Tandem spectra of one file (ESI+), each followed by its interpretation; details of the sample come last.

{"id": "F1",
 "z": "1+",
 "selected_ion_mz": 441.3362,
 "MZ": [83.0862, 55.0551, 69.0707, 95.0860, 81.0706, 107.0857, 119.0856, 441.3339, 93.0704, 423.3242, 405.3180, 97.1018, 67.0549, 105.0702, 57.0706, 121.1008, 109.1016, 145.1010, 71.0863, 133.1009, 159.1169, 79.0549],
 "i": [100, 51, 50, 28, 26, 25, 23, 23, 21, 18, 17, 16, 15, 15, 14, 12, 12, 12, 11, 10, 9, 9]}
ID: Ion formula C29H45O3+; adduct and structure open. Estimated probability 0.99. Energy setting: 27.5.
Peaks: 55.0551 C4H7+ | 57.0706 C4H9+ | 67.0549 C5H7+ | 69.0707 C5H9+ | 71.0863 C5H11+ | 79.0549 C6H7+ | 81.0706 C6H9+ | 83.0862 C6H11+ | 93.0704 C7H9+ | 95.0860 C7H11+ | 97.1018 C7H13+ | 105.0702 C8H9+ | 107.0857 C8H11+ | 109.1016 C8H13+ | 119.0856 C9H11+ | 121.1008 C9H13+ | 133.1009 C10H13+ | 145.1010 C11H13+ | 159.1169 C12H15+ | 441.3339 precursor

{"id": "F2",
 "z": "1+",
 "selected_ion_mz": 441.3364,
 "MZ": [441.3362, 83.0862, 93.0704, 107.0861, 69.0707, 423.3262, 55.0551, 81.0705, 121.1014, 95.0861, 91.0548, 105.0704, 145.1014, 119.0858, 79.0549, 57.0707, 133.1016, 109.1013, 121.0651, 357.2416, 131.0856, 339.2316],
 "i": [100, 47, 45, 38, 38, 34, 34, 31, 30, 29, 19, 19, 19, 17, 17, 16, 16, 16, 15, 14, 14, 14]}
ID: Ion formula C29H45O3+; adduct and structure open. Estimated probability 1.00. Energy setting: 27.5.
Peaks: 55.0551 C4H7+ | 57.0707 C4H9+ | 69.0707 C5H9+ | 79.0549 C6H7+ | 81.0705 C6H9+ | 83.0862 C6H11+ | 91.0548 C7H7+ | 93.0704 C7H9+ | 95.0861 C7H11+ | 105.0704 C8H9+ | 107.0861 C8H11+ | 109.1013 C8H13+ | 119.0858 C9H11+ | 121.0651 C8H9O+ | 121.1014 C9H13+ | 131.0856 C10H11+ | 133.1016 C10H13+ | 145.1014 C11H13+ | 423.3262 C29H43O2+ (loss of H2O) | 441.3362 precursor

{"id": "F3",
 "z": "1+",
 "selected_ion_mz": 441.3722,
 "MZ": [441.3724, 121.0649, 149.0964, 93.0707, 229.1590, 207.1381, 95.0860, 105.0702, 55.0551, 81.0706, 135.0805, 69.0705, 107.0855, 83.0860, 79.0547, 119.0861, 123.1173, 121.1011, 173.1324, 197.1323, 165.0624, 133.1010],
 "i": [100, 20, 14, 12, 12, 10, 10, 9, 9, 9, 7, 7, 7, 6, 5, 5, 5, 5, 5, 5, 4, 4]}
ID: Ion formula C30H49O2+; adduct and structure open. Estimated probability 1.00. Energy setting: 27.5.
Peaks: 55.0551 C4H7+ | 69.0705 C5H9+ | 79.0547 C6H7+ | 81.0706 C6H9+ | 83.0860 C6H11+ | 93.0707 C7H9+ | 95.0860 C7H11+ | 105.0702 C8H9+ | 107.0855 C8H11+ | 119.0861 C9H11+ | 121.0649 C8H9O+ | 121.1011 C9H13+ | 123.1173 C9H15+ | 133.1010 C10H13+ | 135.0805 C9H11O+ | 149.0964 C10H13O+ | 173.1324 C13H17+ | 197.1323 C15H17+ | 207.1381 C13H19O2+ | 229.1590 C16H21O+ | 441.3724 precursor

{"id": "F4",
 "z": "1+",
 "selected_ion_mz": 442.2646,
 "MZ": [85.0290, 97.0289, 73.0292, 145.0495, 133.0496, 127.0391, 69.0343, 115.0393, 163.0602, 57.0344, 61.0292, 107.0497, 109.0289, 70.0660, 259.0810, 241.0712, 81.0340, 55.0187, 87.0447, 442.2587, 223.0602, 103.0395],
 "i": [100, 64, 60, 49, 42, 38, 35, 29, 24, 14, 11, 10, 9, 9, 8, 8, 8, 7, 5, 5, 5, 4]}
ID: Ion formula C19H40NO10+; adduct and structure open. Estimated probability 1.00. Energy setting: 27.5.
Peaks: 55.0187 C3H3O+ | 57.0344 C3H5O+ | 61.0292 C2H5O2+ | 69.0343 C4H5O+ | 73.0292 C3H5O2+ | 81.0340 C5H5O+ | 85.0290 C4H5O2+ | 87.0447 C4H7O2+ | 97.0289 C5H5O2+ | 103.0395 C4H7O3+ | 107.0497 C7H7O+ | 109.0289 C6H5O2+ | 115.0393 C5H7O3+ | 127.0391 C6H7O3+ | 133.0496 C5H9O4+ | 145.0495 C6H9O4+ | 163.0602 C6H11O5+ | 223.0602 C11H11O5+ | 241.0712 C11H13O6+

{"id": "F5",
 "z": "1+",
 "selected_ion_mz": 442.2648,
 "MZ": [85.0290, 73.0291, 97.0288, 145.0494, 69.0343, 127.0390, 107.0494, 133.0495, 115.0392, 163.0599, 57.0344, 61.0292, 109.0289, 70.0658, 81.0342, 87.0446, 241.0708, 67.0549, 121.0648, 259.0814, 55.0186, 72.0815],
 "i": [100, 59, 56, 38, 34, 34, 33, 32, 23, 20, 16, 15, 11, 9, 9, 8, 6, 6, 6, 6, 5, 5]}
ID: Ion formula C19H40NO10+; adduct and structure open. Estimated probability 1.00. Energy setting: 27.5.
Peaks: 55.0186 C3H3O+ | 57.0344 C3H5O+ | 61.0292 C2H5O2+ | 67.0549 C5H7+ | 69.0343 C4H5O+ | 73.0291 C3H5O2+ | 81.0342 C5H5O+ | 85.0290 C4H5O2+ | 87.0446 C4H7O2+ | 97.0288 C5H5O2+ | 107.0494 C7H7O+ | 109.0289 C6H5O2+ | 115.0392 C5H7O3+ | 121.0648 C8H9O+ | 127.0390 C6H7O3+ | 133.0495 C5H9O4+ | 145.0494 C6H9O4+ | 163.0599 C6H11O5+ | 241.0708 C11H13O6+

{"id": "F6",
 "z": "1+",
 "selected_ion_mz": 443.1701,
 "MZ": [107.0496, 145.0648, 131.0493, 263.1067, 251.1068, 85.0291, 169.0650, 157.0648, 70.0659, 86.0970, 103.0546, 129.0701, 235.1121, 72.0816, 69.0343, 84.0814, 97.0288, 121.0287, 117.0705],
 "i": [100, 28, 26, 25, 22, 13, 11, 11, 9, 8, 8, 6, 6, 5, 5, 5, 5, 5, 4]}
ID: Ion formula C24H27O8+; adduct and structure open. Estimated probability 0.93. Energy setting: 27.5.
Peaks: 69.0343 C4H5O+ | 85.0291 C4H5O2+ | 97.0288 C5H5O2+ | 103.0546 C8H7+ | 107.0496 C7H7O+ | 117.0705 C9H9+ | 121.0287 C7H5O2+ | 129.0701 C10H9+ | 131.0493 C9H7O+ | 145.0648 C10H9O+ | 157.0648 C11H9O+ | 169.0650 C12H9O+ | 235.1121 C17H15O+ | 251.1068 C17H15O2+ | 263.1067 C18H15O2+
Possible structures for C24H28O9 [M+H-H2O]+ (probability): OCC=Cc1ccc2c(c1)C(CO)C(c1ccc(OC3OC(CO)C(O)C(O)C3O)cc1)O2 (in silico) 0.13 | other 0.87

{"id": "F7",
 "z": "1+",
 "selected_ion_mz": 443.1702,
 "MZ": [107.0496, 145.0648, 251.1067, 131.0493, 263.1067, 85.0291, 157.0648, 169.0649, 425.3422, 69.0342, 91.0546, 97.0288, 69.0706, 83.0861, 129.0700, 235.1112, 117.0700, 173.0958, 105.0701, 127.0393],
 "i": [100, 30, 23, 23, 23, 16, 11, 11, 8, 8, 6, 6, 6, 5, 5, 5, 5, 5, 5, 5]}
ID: Ion formula C24H27O8+; adduct and structure open. Estimated probability 0.93. Energy setting: 27.5.
Peaks: 69.0342 C4H5O+ | 69.0706 C5H9+ | 83.0861 C6H11+ | 85.0291 C4H5O2+ | 91.0546 C7H7+ | 97.0288 C5H5O2+ | 105.0701 C8H9+ | 107.0496 C7H7O+ | 117.0700 C9H9+ | 127.0393 C6H7O3+ | 129.0700 C10H9+ | 131.0493 C9H7O+ | 145.0648 C10H9O+ | 157.0648 C11H9O+ | 169.0649 C12H9O+ | 173.0958 C12H13O+ | 251.1067 C17H15O2+ | 263.1067 C18H15O2+
Possible structures for C24H28O9 [M+H-H2O]+ (probability): OCC=Cc1ccc2c(c1)C(CO)C(c1ccc(OC3OC(CO)C(O)C(O)C3O)cc1)O2 (in silico) 0.13 | other 0.87

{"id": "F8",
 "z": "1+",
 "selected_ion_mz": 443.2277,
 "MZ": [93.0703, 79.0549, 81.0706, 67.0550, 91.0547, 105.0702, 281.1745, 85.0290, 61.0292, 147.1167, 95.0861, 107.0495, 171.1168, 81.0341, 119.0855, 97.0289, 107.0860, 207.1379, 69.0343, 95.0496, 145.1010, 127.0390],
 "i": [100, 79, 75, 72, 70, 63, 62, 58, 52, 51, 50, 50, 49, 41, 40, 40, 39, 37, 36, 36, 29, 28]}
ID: Ion formula C22H35O9+; adduct and structure open. Estimated probability 0.98. Energy setting: 27.5.
Peaks: 61.0292 C2H5O2+ | 67.0550 C5H7+ | 69.0343 C4H5O+ | 79.0549 C6H7+ | 81.0341 C5H5O+ | 81.0706 C6H9+ | 85.0290 C4H5O2+ | 91.0547 C7H7+ | 93.0703 C7H9+ | 95.0496 C6H7O+ | 95.0861 C7H11+ | 97.0289 C5H5O2+ | 105.0702 C8H9+ | 107.0495 C7H7O+ | 107.0860 C8H11+ | 119.0855 C9H11+ | 127.0390 C6H7O3+ | 145.1010 C11H13+ | 147.1167 C11H15+ | 171.1168 C13H15+ | 207.1379 C13H19O2+

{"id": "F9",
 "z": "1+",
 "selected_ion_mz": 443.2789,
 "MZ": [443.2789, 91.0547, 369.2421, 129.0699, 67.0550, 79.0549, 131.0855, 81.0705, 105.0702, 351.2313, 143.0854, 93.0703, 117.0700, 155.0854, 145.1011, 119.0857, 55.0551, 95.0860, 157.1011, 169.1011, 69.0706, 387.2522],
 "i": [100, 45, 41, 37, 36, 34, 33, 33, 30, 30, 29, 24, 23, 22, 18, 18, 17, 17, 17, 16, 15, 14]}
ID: Ion formula C27H39O5+; adduct and structure open. Estimated probability 1.00. Energy setting: 27.5.
Peaks: 55.0551 C4H7+ | 67.0550 C5H7+ | 69.0706 C5H9+ | 79.0549 C6H7+ | 81.0705 C6H9+ | 91.0547 C7H7+ | 93.0703 C7H9+ | 95.0860 C7H11+ | 105.0702 C8H9+ | 117.0700 C9H9+ | 119.0857 C9H11+ | 129.0699 C10H9+ | 131.0855 C10H11+ | 143.0854 C11H11+ | 145.1011 C11H13+ | 155.0854 C12H11+ | 157.1011 C12H13+ | 169.1011 C13H13+ | 443.2789 precursor

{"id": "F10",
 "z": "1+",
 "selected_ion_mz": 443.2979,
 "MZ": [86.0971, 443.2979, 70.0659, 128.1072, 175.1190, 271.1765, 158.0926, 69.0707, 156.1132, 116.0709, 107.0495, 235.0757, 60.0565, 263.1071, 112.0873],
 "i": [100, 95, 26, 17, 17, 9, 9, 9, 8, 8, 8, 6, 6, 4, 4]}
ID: Likely formula C20H38N6O5 ([M+H]+, ion C20H39N6O5+). Estimated probability 0.99. Energy setting: 27.5.
Peaks: 69.0707 C5H9+ | 70.0659 C4H8N+ | 86.0971 C5H12N+ | 107.0495 C7H7O+ | 112.0873 C5H10N3+ | 116.0709 C5H10NO2+ | 128.1072 C7H14NO+ | 156.1132 C7H14N3O+ | 158.0926 C6H12N3O2+ | 175.1190 C6H15N4O2+ | 235.0757 C16H11O2+ | 271.1765 C12H23N4O3+ | 443.2979 precursor
Possible structures for C20H38N6O5 [M+H]+ (probability): Leupeptin acid, CC(=O)NC(CC(C)C)C(=O)NC(CC(C)C)C(=O)NC(CCCN=C(N)N)C(=O)O 0.30 | other 0.70

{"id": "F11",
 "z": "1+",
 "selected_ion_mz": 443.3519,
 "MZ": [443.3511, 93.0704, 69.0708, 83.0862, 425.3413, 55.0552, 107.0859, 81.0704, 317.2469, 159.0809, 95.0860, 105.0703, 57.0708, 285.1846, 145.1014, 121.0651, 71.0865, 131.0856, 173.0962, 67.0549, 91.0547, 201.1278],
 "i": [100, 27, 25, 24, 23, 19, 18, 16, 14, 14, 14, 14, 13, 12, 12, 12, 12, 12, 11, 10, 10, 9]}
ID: Ion formula C29H47O3+; adduct and structure open. Estimated probability 0.99. Energy setting: 27.5.
Peaks: 55.0552 C4H7+ | 57.0708 C4H9+ | 67.0549 C5H7+ | 69.0708 C5H9+ | 71.0865 C5H11+ | 81.0704 C6H9+ | 83.0862 C6H11+ | 91.0547 C7H7+ | 93.0704 C7H9+ | 95.0860 C7H11+ | 105.0703 C8H9+ | 107.0859 C8H11+ | 121.0651 C8H9O+ | 131.0856 C10H11+ | 145.1014 C11H13+ | 159.0809 C11H11O+ | 173.0962 C12H13O+ | 201.1278 C14H17O+ | 425.3413 C29H45O2+ (loss of H2O) | 443.3511 precursor

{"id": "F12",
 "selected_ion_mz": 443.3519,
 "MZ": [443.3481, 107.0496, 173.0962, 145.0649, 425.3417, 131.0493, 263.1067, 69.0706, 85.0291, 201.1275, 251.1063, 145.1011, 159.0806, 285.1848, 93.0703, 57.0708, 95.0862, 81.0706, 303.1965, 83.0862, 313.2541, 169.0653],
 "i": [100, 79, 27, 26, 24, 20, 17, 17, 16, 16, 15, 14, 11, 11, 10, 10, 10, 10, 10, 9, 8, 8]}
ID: Unknown. Energy setting: 27.5.

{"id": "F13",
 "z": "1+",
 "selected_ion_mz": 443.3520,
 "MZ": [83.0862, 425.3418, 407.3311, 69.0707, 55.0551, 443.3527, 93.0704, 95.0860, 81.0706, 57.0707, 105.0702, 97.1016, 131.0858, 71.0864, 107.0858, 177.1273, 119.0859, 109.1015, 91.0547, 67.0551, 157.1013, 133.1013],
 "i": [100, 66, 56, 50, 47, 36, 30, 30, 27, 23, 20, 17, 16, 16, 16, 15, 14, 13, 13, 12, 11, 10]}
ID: Level 3: related to the [M+H]+ ion of ergocalciferol, C=C1CCC(O)CC1=CC=C1CCCC2(C)C1CCC2C(C)C=CC(C)C(C)C, with +CH2O2 (+46.0055 Da). Ion C29H47O3+, neutral C29H46O3. The scaffold is a hypothesis. Energy setting: 27.5.
Peaks: 55.0551 C4H7+ | 57.0707 C4H9+ | 67.0551 C5H7+ | 69.0707 C5H9+ | 71.0864 C5H11+ | 81.0706 C6H9+ | 83.0862 C6H11+ | 91.0547 C7H7+ | 93.0704 C7H9+ | 95.0860 C7H11+ | 97.1016 C7H13+ | 105.0702 C8H9+ | 107.0858 C8H11+ | 109.1015 C8H13+ | 119.0859 C9H11+ | 131.0858 C10H11+ | 133.1013 C10H13+ | 157.1013 C12H13+ | 425.3418 C29H45O2+ (loss of H2O) | 443.3527 precursor

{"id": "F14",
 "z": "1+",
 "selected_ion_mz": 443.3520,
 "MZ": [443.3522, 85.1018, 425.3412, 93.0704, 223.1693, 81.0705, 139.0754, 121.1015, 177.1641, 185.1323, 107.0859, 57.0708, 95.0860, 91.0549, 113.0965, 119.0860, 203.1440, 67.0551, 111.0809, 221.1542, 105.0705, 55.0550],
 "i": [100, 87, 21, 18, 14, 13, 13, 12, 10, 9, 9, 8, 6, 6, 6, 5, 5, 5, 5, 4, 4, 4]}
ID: Ion formula C29H47O3+; adduct and structure open. Estimated probability 0.96. Energy setting: 27.5.
Peaks: 55.0550 C4H7+ | 57.0708 C4H9+ | 67.0551 C5H7+ | 81.0705 C6H9+ | 85.1018 C6H13+ | 91.0549 C7H7+ | 93.0704 C7H9+ | 95.0860 C7H11+ | 105.0705 C8H9+ | 107.0859 C8H11+ | 111.0809 C7H11O+ | 113.0965 C7H13O+ | 119.0860 C9H11+ | 121.1015 C9H13+ | 139.0754 C8H11O2+ | 177.1641 C13H21+ | 185.1323 C14H17+ | 203.1440 C14H19O+ | 221.1542 C14H21O2+ | 223.1693 C14H23O2+ | 443.3522 precursor

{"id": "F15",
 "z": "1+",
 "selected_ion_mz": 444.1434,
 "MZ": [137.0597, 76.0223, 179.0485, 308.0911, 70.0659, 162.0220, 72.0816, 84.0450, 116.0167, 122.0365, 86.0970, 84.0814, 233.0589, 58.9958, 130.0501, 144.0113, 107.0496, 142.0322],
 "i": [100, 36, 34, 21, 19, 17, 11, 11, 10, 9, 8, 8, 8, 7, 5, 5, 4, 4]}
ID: [M+H]+ of C18H25N3O8S; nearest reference COc1cc(CNC(CCC(=O)NC(CS)C(=O)NCC(=O)O)C(=O)O)ccc1O, or a close isomer. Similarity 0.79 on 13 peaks. Energy setting: 27.5.
Peaks: 58.9958 C2H3S+ | 76.0223 C2H6NS+ | 84.0450 C4H6NO+ | 116.0167 C4H6NOS+ | 130.0501 C5H8NO3+ | 137.0597 C8H9O2+ | 142.0322 C6H8NOS+ | 144.0113 C5H6NO2S+ | 162.0220 C5H8NO3S+ | 179.0485 C5H11N2O3S+ | 308.0911 C10H18N3O6S+

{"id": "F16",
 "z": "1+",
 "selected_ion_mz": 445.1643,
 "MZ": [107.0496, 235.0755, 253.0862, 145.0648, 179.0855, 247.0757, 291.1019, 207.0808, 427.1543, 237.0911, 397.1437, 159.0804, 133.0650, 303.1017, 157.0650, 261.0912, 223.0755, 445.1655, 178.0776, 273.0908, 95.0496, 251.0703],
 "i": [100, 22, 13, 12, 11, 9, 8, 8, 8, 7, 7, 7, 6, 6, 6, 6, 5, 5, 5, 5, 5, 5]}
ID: Ion formula C27H25O6+; adduct and structure open. Estimated probability 0.98. Energy setting: 27.5.
Peaks: 95.0496 C6H7O+ | 107.0496 C7H7O+ | 133.0650 C9H9O+ | 145.0648 C10H9O+ | 157.0650 C11H9O+ | 159.0804 C11H11O+ | 179.0855 C14H11+ | 207.0808 C15H11O+ | 223.0755 C15H11O2+ | 235.0755 C16H11O2+ | 237.0911 C16H13O2+ | 247.0757 C17H11O2+ | 251.0703 C16H11O3+ | 253.0862 C16H13O3+ | 261.0912 C18H13O2+ | 273.0908 C19H13O2+ | 291.1019 C19H15O3+ | 303.1017 C20H15O3+ | 397.1437 C26H21O4+ (loss of CH4O2) | 427.1543 C27H23O5+ (loss of H2O) | 445.1655 precursor

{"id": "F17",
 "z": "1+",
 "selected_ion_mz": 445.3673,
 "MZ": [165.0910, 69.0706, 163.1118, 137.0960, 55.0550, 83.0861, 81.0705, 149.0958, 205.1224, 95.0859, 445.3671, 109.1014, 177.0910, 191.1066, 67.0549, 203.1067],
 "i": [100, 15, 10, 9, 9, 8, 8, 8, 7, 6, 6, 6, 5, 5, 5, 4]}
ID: Level 3: related to the [M+H]+ ion of alpha-TOCHOPHERYL ACETATE, CC(=O)Oc1c(C)c(C)c2c(c1C)CCC(C)(CCCC(C)CCCC(C)CCCC(C)C)O2, with -C2H4 (-28.0313 Da). Likely C29H48O3, observed as [M+H]+. Reads as C2H4 fewer (chain two carbons shorter). Treat the relationship as a lead only. Energy setting: 27.5.
Peaks: 55.0550 C4H7+ | 67.0549 C5H7+ | 69.0706 C5H9+ | 81.0705 C6H9+ | 83.0861 C6H11+ | 95.0859 C7H11+ | 109.1014 C8H13+ | 137.0960 C9H13O+ | 149.0958 C10H13O+ | 165.0910 C10H13O2+ | 445.3671 precursor

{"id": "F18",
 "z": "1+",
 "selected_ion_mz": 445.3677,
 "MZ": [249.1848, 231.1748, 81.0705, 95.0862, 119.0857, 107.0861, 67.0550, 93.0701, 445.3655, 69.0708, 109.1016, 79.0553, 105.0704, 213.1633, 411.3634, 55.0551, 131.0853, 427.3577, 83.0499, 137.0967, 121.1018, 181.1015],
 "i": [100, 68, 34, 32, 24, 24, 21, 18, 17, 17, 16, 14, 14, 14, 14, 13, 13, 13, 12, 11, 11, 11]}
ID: Ion formula C29H49O3+; adduct and structure open. Estimated probability 0.98. Energy setting: 27.5.
Peaks: 55.0551 C4H7+ | 67.0550 C5H7+ | 69.0708 C5H9+ | 79.0553 C6H7+ | 81.0705 C6H9+ | 83.0499 C5H7O+ | 93.0701 C7H9+ | 95.0862 C7H11+ | 105.0704 C8H9+ | 107.0861 C8H11+ | 109.1016 C8H13+ | 119.0857 C9H11+ | 121.1018 C9H13+ | 131.0853 C10H11+ | 137.0967 C9H13O+ | 181.1015 C14H13+ | 231.1748 C16H23O+ | 249.1848 C16H25O2+ | 427.3577 C29H47O2+ (loss of H2O) | 445.3655 precursor

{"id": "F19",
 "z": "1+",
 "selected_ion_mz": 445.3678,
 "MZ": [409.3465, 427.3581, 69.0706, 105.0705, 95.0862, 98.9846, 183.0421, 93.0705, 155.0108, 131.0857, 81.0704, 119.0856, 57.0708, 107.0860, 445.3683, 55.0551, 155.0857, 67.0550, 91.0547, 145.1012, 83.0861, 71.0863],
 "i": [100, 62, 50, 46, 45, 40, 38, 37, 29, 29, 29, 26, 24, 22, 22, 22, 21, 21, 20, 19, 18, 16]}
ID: Ion formula C29H49O3+; adduct and structure open. Estimated probability 0.99. Energy setting: 27.5.
Peaks: 55.0551 C4H7+ | 57.0708 C4H9+ | 67.0550 C5H7+ | 69.0706 C5H9+ | 71.0863 C5H11+ | 81.0704 C6H9+ | 83.0861 C6H11+ | 91.0547 C7H7+ | 93.0705 C7H9+ | 95.0862 C7H11+ | 105.0705 C8H9+ | 107.0860 C8H11+ | 119.0856 C9H11+ | 131.0857 C10H11+ | 145.1012 C11H13+ | 155.0857 C12H11+ | 409.3465 C29H45O+ (loss of 2 H2O) | 427.3581 C29H47O2+ (loss of H2O) | 445.3683 precursor
Possible structures for C29H48O3 [M+H]+ (probability): CCC(CCC(C)C1CCC2C1(C)CCC1C23C=CC2(CC(O)CCC12C)OO3)C(C)C 0.05 | CCC(CCC(C)C1CCC2C3=CCC4CC(O)C(O)CC4(C)C3C(=O)CC21C)C(C)C (in silico) 0.04 | C=C1C(=CC=C2CCCC3(C)C2CCC3C(C)CCCC(O)(CC)CC)CC(O)CC1O 0.03 | other 0.88

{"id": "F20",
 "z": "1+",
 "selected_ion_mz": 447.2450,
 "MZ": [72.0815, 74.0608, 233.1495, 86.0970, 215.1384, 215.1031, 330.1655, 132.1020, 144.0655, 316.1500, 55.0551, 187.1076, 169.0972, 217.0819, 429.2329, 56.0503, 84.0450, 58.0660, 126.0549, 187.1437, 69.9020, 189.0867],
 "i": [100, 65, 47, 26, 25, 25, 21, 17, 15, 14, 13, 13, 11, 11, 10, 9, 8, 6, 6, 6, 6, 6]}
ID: Likely formula C19H34N4O8 ([M+H]+, ion C19H35N4O8+). Likely class: Polypeptides. Estimated probability 0.99. Energy setting: 27.5.
Peaks: 55.0551 C4H7+ | 56.0503 C3H6N+ | 58.0660 C3H8N+ | 72.0815 C4H10N+ | 74.0608 C3H8NO+ | 84.0450 C4H6NO+ | 86.0970 C5H12N+ | 126.0549 C6H8NO2+ | 132.1020 C6H14NO2+ | 144.0655 C6H10NO3+ | 169.0972 C8H13N2O2+ | 187.1076 C8H15N2O3+ | 187.1437 C9H19N2O2+ | 189.0867 C7H13N2O4+ | 215.1031 C9H15N2O4+ | 217.0819 C8H13N2O5+ | 233.1495 C10H21N2O4+

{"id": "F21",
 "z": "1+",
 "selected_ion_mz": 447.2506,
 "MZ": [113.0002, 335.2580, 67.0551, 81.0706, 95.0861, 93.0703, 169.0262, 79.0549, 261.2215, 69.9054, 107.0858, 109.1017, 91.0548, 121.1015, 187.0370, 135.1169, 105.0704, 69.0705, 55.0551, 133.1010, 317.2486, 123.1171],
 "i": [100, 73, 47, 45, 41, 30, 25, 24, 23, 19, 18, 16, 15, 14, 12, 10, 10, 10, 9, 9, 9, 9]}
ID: Likely formula C22H39O7P ([M+H]+, ion C22H40O7P+). Likely class: Glycerophospholipids. Estimated probability 0.96. Energy setting: 27.5.
Peaks: 55.0551 C4H7+ | 67.0551 C5H7+ | 69.0705 C5H9+ | 79.0549 C6H7+ | 81.0706 C6H9+ | 91.0548 C7H7+ | 93.0703 C7H9+ | 95.0861 C7H11+ | 105.0704 C8H9+ | 107.0858 C8H11+ | 109.1017 C8H13+ | 113.0002 CH6O4P+ | 121.1015 C9H13+ | 123.1171 C9H15+ | 133.1010 C10H13+ | 135.1169 C10H15+ | 169.0262 C4H10O5P+ | 187.0370 C4H12O6P+ | 261.2215 C18H29O+ | 317.2486 C21H33O2+ | 335.2580 C21H35O3+
Possible structures for C22H39O7P [M+H]+ (probability): CCC=CCC=CCC=CCCCCCCCC(=O)OCC(O)COP(=O)(O)OC (in silico) 0.11 | CCC=CCC=CCC=CCCCCCCCC(=O)OC(CO)COP(=O)(O)OC (in silico) 0.04 | other 0.85

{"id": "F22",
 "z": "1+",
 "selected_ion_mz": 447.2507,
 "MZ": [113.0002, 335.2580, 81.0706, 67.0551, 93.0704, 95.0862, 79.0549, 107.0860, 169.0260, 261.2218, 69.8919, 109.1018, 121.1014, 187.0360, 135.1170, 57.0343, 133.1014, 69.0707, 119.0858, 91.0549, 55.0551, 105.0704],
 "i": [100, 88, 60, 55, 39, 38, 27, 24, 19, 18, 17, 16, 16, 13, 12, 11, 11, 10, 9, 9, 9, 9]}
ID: Likely formula C22H39O7P ([M+H]+, ion C22H40O7P+). Estimated probability 0.96. Energy setting: 27.5.
Peaks: 55.0551 C4H7+ | 57.0343 C3H5O+ | 67.0551 C5H7+ | 69.0707 C5H9+ | 79.0549 C6H7+ | 81.0706 C6H9+ | 91.0549 C7H7+ | 93.0704 C7H9+ | 95.0862 C7H11+ | 105.0704 C8H9+ | 107.0860 C8H11+ | 109.1018 C8H13+ | 113.0002 CH6O4P+ | 119.0858 C9H11+ | 121.1014 C9H13+ | 133.1014 C10H13+ | 135.1170 C10H15+ | 169.0260 C4H10O5P+ | 261.2218 C18H29O+ | 335.2580 C21H35O3+
Possible structures for C22H39O7P [M+H]+ (probability): CCC=CCC=CCC=CCCCCCCCC(=O)OCC(O)COP(=O)(O)OC (in silico) 0.11 | CCC=CCC=CCC=CCCCCCCCC(=O)OC(CO)COP(=O)(O)OC (in silico) 0.04 | other 0.85

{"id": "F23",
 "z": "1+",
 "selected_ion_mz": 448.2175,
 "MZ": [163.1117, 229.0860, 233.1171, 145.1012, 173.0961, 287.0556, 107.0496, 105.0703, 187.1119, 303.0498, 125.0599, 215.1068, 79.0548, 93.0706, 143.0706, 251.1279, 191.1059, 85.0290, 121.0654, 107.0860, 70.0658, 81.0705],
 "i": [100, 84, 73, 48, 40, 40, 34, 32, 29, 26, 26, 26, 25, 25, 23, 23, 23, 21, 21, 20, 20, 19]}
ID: Likely formula C20H30O10 ([M+NH4]+, ion C20H34NO10+). Estimated probability 0.94. Energy setting: 27.5.
Peaks: 79.0548 C6H7+ | 81.0705 C6H9+ | 85.0290 C4H5O2+ | 93.0706 C7H9+ | 105.0703 C8H9+ | 107.0496 C7H7O+ | 107.0860 C8H11+ | 121.0654 C8H9O+ | 125.0599 C7H9O2+ | 143.0706 C7H11O3+ | 145.1012 C11H13+ | 163.1117 C11H15O+ | 173.0961 C12H13O+ | 187.1119 C13H15O+ | 215.1068 C14H15O2+ | 229.0860 C14H13O3+ | 233.1171 C14H17O3+ | 251.1279 C14H19O4+
Possible structures for C20H30O10 [M+NH4]+ (probability): CC(C=CC(=O)O)=CC=CCC(OC1OC(CO)C(O)C(O)C1O)C(C)CC(=O)O 0.41 | other 0.59

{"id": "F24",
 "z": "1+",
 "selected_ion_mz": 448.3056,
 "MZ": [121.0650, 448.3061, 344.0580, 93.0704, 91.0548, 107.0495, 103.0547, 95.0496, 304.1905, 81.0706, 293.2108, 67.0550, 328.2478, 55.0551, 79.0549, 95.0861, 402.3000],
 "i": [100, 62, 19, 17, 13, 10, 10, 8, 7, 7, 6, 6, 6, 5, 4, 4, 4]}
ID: Ion formula C26H42NO5+; adduct and structure open. Estimated probability 0.99. Energy setting: 27.5.
Peaks: 55.0551 C4H7+ | 67.0550 C5H7+ | 79.0549 C6H7+ | 81.0706 C6H9+ | 91.0548 C7H7+ | 93.0704 C7H9+ | 95.0496 C6H7O+ | 95.0861 C7H11+ | 103.0547 C8H7+ | 107.0495 C7H7O+ | 121.0650 C8H9O+ | 448.3061 precursor

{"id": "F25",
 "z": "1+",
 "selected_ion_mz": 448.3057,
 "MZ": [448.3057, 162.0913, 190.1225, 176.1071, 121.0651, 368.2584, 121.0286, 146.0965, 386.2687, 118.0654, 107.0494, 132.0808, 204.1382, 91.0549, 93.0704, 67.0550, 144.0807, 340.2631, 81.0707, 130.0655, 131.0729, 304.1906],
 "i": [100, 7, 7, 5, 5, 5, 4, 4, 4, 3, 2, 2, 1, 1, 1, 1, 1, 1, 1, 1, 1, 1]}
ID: Ion formula C26H42NO5+; adduct and structure open. Estimated probability 0.92. Energy setting: 27.5.
Peaks: 67.0550 C5H7+ | 81.0707 C6H9+ | 91.0549 C7H7+ | 93.0704 C7H9+ | 107.0494 C7H7O+ | 118.0654 C8H8N+ | 121.0286 C7H5O2+ | 121.0651 C8H9O+ | 130.0655 C9H8N+ | 131.0729 C9H9N+• | 132.0808 C9H10N+ | 144.0807 C10H10N+ | 146.0965 C10H12N+ | 162.0913 C10H12NO+ | 176.1071 C11H14NO+ | 190.1225 C12H16NO+ | 204.1382 C13H18NO+ | 304.1906 C18H26NO3+ | 368.2584 C24H34NO2+ (loss of C2H8O3) | 448.3057 precursor

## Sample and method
Species named by the depositors: Cucurbita moschata
Mass spectrometer: Q Exactive
Dataset: Reference metabolome of Cucurbita moschata, several tissues, redundant spectra removed
